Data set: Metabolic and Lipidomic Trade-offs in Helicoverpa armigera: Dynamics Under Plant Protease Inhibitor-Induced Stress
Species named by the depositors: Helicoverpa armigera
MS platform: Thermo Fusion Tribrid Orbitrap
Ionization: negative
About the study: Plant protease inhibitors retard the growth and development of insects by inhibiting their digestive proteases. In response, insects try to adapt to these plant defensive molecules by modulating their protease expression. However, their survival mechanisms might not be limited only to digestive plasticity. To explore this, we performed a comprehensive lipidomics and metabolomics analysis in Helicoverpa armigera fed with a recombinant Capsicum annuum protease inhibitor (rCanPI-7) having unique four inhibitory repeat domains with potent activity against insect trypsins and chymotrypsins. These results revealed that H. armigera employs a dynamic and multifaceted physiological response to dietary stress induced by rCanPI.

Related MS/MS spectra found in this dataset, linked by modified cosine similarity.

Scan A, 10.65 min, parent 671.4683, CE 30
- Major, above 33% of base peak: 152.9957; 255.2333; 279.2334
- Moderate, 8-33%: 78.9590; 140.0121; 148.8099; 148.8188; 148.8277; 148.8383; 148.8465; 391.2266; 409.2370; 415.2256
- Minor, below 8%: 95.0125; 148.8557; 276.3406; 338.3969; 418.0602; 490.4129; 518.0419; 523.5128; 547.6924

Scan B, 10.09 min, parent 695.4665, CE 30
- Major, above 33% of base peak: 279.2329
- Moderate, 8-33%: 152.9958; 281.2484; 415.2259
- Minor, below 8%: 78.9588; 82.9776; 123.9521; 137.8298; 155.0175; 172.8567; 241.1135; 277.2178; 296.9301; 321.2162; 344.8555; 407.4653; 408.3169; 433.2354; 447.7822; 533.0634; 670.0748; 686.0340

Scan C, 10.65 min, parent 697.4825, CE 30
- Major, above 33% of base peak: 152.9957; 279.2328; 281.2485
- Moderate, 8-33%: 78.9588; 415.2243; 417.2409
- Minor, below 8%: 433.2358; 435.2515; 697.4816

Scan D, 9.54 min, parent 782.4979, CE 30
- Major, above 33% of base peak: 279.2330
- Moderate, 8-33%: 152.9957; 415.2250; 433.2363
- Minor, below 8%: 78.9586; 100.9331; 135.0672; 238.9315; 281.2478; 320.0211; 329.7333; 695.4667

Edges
A to C: +26.0142, +C2H2
B to C: +2.0160, +H2
B to D: +87.0314, +C3H5NO2

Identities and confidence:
C: Lipid: PA 18:1_18:2 (C39H71O8P, [M-H]-).
A: phosphatidic acid; PA 16:0_18:2; C37H69O8P; [M-H]-.
B: PA 18:2_18:2, C39H69O8P, [M-H]-; phosphatidic acid by its class-specific fragments.
D: Ion C42H73NO10P-, likely [M-H]- of C42H74NO10P; structure open.
